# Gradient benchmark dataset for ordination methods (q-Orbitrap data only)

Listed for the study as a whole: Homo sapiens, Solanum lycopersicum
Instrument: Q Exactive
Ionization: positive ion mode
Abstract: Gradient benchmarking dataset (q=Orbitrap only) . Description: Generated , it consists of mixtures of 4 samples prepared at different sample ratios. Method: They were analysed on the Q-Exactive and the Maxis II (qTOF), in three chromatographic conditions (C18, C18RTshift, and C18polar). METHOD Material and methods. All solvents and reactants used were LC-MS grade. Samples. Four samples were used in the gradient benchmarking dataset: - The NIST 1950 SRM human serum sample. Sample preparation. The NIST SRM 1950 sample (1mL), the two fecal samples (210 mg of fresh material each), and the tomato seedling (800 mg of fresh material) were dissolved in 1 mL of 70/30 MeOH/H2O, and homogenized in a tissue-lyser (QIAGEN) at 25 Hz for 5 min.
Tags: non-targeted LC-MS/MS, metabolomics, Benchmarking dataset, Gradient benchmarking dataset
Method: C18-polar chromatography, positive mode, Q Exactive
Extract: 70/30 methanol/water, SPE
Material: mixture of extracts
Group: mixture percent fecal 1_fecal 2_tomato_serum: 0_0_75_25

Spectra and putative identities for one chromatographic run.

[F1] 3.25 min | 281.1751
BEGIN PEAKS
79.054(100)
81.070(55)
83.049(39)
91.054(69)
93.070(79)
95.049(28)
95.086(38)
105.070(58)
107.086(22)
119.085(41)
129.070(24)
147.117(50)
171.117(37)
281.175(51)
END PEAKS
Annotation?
The ion is C16H25O4+. Estimated probability 1.00.
Peak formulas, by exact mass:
79.054 C6H7+
81.070 C6H9+
83.049 C5H7O+
91.054 C7H7+
93.070 C7H9+
95.049 C6H7O+
95.086 C7H11+
105.070 C8H9+
107.086 C8H11+
119.085 C9H11+
129.070 C10H9+
147.117 C11H15+
171.117 C13H15+
281.175 C16H25O4+ precursor

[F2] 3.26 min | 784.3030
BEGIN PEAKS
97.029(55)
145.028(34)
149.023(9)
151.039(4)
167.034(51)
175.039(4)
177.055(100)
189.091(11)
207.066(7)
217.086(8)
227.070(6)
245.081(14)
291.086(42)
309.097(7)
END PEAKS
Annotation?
No confident match or formula.

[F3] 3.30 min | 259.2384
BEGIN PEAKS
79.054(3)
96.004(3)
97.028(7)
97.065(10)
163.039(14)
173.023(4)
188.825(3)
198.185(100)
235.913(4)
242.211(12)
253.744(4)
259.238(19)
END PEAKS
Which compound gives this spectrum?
Likely formula C14H30N2O2 ([M+H]+, ion C14H31N2O2+). Estimated probability 0.75.
Peak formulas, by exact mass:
97.028 C5H5O2+
97.065 C6H9O+
198.185 C12H24NO+ (loss of C2H7NO)
242.211 C14H28NO2+ (loss of NH3)
259.238 C14H31N2O2+ precursor

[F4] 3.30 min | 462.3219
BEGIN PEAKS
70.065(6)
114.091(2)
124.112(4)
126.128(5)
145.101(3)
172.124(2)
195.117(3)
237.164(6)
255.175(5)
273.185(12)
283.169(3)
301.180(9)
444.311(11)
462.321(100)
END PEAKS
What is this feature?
The ion is C27H44NO5+. Estimated probability 1.00.
Peak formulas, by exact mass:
70.065 C4H8N+
114.091 C6H12NO+
124.112 C8H14N+
126.128 C8H16N+
145.101 C11H13+
172.124 C13H16+•
195.117 C15H15+
237.164 C18H21+
255.175 C18H23O+
273.185 C18H25O2+
301.180 C19H25O3+
444.311 C27H42NO4+ (loss of H2O)
462.321 C27H44NO5+ precursor

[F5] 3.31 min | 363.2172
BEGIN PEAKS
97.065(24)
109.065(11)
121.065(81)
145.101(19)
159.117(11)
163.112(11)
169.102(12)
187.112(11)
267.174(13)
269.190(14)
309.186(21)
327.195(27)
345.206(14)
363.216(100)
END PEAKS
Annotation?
Putatively Hydrocortisone (C21H30O5, [M+H]+): CC12CCC(=O)C=C1CCC1C2C(O)CC2(C)C1CCC2(O)C(=O)CO. Compound class: Steroids and steroid derivatives.
Peak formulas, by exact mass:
97.065 C6H9O+
109.065 C7H9O+
121.065 C8H9O+
145.101 C11H13+
159.117 C12H15+
163.112 C11H15O+
169.102 C13H13+
187.112 C13H15O+
267.174 C19H23O+ (loss of C2H8O4)
269.190 C19H25O+ (loss of C2H6O4)
309.186 C21H25O2+ (loss of 3 H2O)
327.195 C21H27O3+ (loss of 2 H2O)
345.206 C21H29O4+ (loss of H2O)
363.216 C21H31O5+ precursor

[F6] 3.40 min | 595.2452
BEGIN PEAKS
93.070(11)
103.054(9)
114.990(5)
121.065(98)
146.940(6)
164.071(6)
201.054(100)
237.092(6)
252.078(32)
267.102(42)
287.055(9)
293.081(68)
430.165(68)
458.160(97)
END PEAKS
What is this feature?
Likely formula C35H34N2O7 ([M+H]+, ion C35H35N2O7+). Class: Aryltetralin lignans. Estimated probability 0.93.
Peak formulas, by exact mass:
93.070 C7H9+
103.054 C8H7+
121.065 C8H9O+
164.071 C9H10NO2+
201.054 C12H9O3+
252.078 C16H12O3+•
267.102 C17H15O3+
287.055 C15H11O6+
293.081 C18H13O4+
430.165 C26H24NO5+
458.160 C27H24NO6+

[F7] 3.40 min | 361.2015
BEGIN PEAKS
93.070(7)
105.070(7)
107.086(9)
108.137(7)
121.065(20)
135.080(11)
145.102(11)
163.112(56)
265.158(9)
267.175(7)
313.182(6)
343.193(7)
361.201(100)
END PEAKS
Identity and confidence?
C21H28O5, [M+H]+: Cortisone or an isomer (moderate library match). CC12CCC(=O)C=C1CCC1C2C(=O)CC2(C)C1CCC2(O)C(=O)CO. Class: Steroids and steroid derivatives.
Peak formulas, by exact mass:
93.070 C7H9+
105.070 C8H9+
107.086 C8H11+
121.065 C8H9O+
145.102 C11H13+
163.112 C11H15O+
361.201 C21H29O5+ precursor

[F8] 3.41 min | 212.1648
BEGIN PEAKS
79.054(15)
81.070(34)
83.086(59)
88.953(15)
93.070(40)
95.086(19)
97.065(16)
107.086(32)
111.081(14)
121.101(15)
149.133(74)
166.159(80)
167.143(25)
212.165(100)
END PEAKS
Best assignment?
The ion is C12H22NO2+. Estimated probability 1.00.
Peak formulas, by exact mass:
79.054 C6H7+
81.070 C6H9+
83.086 C6H11+
93.070 C7H9+
95.086 C7H11+
97.065 C6H9O+
107.086 C8H11+
111.081 C7H11O+
149.133 C11H17+ (loss of CH5NO2)
166.159 C11H20N+ (loss of CH2O2)
167.143 C11H19O+ (loss of CH3NO)
212.165 C12H22NO2+ precursor

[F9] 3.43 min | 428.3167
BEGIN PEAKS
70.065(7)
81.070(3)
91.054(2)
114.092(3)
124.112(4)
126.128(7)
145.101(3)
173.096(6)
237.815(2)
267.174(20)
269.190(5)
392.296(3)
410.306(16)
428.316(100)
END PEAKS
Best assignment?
The ion is C27H42NO3+. Class: Steroids and steroid derivatives. Estimated probability 1.00.
Peak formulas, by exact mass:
70.065 C4H8N+
81.070 C6H9+
91.054 C7H7+
114.092 C6H12NO+
124.112 C8H14N+
126.128 C8H16N+
145.101 C11H13+
173.096 C12H13O+
267.174 C19H23O+
269.190 C19H25O+
410.306 C27H40NO2+ (loss of H2O)
428.316 C27H42NO3+ precursor

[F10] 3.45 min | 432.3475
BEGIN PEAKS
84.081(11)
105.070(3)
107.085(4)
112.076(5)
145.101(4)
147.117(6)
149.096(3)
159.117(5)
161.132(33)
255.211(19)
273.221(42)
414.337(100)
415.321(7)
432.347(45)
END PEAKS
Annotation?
Likely formula C27H45NO3 ([M+H]+, ion C27H46NO3+). Class: Steroids and steroid derivatives. Estimated probability 0.98.
Peak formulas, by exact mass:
84.081 C5H10N+
112.076 C6H10NO+
147.117 C11H15+
159.117 C12H15+
161.132 C12H17+
255.211 C19H27+
273.221 C19H29O+
414.337 C27H44NO2+ (loss of H2O)
415.321 C27H43O3+ (loss of NH3)
432.347 C27H46NO3+ precursor
Candidates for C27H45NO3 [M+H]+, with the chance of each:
CC1CNC2(OC3CC4C5CCC6CC(O)CCC6(C)C5CCC4(C)C3C2C)C(O)C1 0.10
none of these 0.90

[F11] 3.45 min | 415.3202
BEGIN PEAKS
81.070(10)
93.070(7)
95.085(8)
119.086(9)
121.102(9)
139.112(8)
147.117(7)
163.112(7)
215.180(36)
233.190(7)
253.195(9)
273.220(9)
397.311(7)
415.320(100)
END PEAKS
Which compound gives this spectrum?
Level 4: C27H43O3+.
Peak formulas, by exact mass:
81.070 C6H9+
93.070 C7H9+
95.085 C7H11+
119.086 C9H11+
139.112 C9H15O+
147.117 C11H15+
163.112 C11H15O+
215.180 C16H23+
233.190 C16H25O+
253.195 C19H25+
397.311 C27H41O2+ (loss of H2O)
415.320 C27H43O3+ precursor

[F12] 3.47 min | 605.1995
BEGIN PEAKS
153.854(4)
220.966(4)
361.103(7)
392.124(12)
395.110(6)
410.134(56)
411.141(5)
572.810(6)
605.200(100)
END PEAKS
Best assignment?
Likely formula C31H34O11 ([M+Na]+, ion C31H34NaO11+). Class: 2-arylbenzofuran flavonoids. Estimated probability 0.94.
Peak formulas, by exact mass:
392.124 C21H21NaO6+•
395.110 C20H20NaO7+
410.134 C21H23NaO7+•
411.141 C21H24NaO7+
605.200 C31H34NaO11+ precursor
Candidates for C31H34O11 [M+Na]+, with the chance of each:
COc1cc(C(=O)C(CO)Oc2c(OC)cc(C3Oc4c(OC)cc(C=CCO)cc4C3CO)cc2OC)ccc1O (in silico) 0.18
none of these 0.82

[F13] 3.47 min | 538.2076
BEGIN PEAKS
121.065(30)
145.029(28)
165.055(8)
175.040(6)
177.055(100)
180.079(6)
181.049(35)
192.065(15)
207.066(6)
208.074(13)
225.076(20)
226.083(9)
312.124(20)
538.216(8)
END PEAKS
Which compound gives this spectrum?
The ion is C29H32NO9+. Estimated probability 0.99.
Peak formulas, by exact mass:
121.065 C8H9O+
145.029 C9H5O2+
165.055 C9H9O3+
177.055 C10H9O3+
181.049 C9H9O4+
192.065 C10H10NO3+
207.066 C11H11O4+
208.074 C11H12O4+•
225.076 C11H13O5+
312.124 C18H18NO4+

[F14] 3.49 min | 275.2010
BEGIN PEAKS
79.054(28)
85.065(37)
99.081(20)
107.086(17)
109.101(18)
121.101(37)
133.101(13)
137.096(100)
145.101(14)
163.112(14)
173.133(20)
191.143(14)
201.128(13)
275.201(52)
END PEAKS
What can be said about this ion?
The ion is C18H27O2+. Estimated probability 1.00.
Peak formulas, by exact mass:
79.054 C6H7+
85.065 C5H9O+
99.081 C6H11O+
107.086 C8H11+
109.101 C8H13+
133.101 C10H13+
137.096 C9H13O+
145.101 C11H13+
163.112 C11H15O+
173.133 C13H17+
191.143 C13H19O+ (loss of C5H8O)
201.128 C14H17O+ (loss of C4H10O)
275.201 C18H27O2+ precursor

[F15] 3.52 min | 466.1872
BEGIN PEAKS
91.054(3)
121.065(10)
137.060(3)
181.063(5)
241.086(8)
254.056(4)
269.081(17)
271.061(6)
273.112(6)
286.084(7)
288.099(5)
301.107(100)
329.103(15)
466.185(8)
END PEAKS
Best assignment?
The ion is C26H28NO7+. Class: Stilbenes. Estimated probability 0.99.
Peak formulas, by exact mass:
121.065 C8H9O+
241.086 C15H13O3+
269.081 C16H13O4+
271.061 C15H11O5+
273.112 C16H17O4+
301.107 C17H17O5+
329.103 C18H17O6+
466.185 C26H28NO7+ precursor

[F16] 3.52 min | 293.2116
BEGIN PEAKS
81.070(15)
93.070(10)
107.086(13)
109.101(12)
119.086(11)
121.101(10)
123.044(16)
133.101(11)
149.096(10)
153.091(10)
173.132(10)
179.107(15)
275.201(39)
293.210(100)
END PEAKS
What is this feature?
The ion is C18H29O3+. Estimated probability 1.00.
Peak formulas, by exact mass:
81.070 C6H9+
93.070 C7H9+
107.086 C8H11+
109.101 C8H13+
119.086 C9H11+
123.044 C7H7O2+
133.101 C10H13+
149.096 C10H13O+
153.091 C9H13O2+
173.132 C13H17+
179.107 C11H15O2+
275.201 C18H27O2+ (loss of H2O)
293.210 C18H29O3+ precursor

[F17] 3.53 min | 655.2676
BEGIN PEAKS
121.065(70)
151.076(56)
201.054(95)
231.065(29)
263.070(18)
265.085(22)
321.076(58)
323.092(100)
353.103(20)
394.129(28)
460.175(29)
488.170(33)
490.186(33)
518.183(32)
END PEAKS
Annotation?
Likely formula C37H38N2O9 ([M+H]+, ion C37H39N2O9+). Estimated probability 0.98.
Peak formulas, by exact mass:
121.065 C8H9O+
151.076 C9H11O2+
201.054 C12H9O3+
231.065 C13H11O4+
263.070 C17H11O3+
265.085 C17H13O3+
321.076 C19H13O5+
323.092 C19H15O5+
353.103 C20H17O6+
394.129 C22H20NO6+
460.175 C27H26NO6+
488.170 C28H26NO7+
490.186 C28H28NO7+
518.183 C29H28NO8+

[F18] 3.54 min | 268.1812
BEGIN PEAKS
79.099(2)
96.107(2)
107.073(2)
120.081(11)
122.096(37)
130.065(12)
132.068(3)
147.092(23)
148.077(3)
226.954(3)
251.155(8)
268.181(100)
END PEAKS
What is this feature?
Likely formula C17H21N3 ([M+H]+, ion C17H22N3+). Estimated probability 0.98.
Peak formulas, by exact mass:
120.081 C8H10N+
122.096 C8H12N+
130.065 C9H8N+
147.092 C9H11N2+
251.155 C17H19N2+ (loss of NH3)
268.181 C17H22N3+ precursor

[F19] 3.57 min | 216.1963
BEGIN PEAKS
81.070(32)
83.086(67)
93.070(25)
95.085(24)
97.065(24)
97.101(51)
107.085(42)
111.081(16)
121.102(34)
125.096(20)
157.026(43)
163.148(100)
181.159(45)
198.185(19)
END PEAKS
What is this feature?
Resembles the [M+H]+ spectrum of 3-hydroxylauric acid (CCCCCCCCCC(O)CC(=O)O, m/z 217.1798); the precursor differs by +HN -O. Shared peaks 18, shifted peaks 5. Ion C12H26NO2+, neutral C12H25NO2. Most simply O replaced by NH (such as acid to amide), position undetermined. The formula is firmer than the structure.
Peak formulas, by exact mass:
81.070 C6H9+
83.086 C6H11+
93.070 C7H9+
95.085 C7H11+
97.065 C6H9O+
97.101 C7H13+
107.085 C8H11+
111.081 C7H11O+
163.148 C12H19+ (loss of 2 H2O + NH3)
181.159 C12H21O+ (loss of H2O + NH3)
198.185 C12H24NO+ (loss of H2O)

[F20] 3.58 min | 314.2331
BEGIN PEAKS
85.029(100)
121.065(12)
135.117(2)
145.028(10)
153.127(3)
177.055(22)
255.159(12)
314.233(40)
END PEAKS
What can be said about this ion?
Lipid: CAR 10:1 (C17H31NO4, [M+H]+).
Peak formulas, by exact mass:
85.029 C4H5O2+
121.065 C8H9O+
255.159 C14H23O4+ (loss of C3H9N)
314.233 C17H32NO4+ precursor
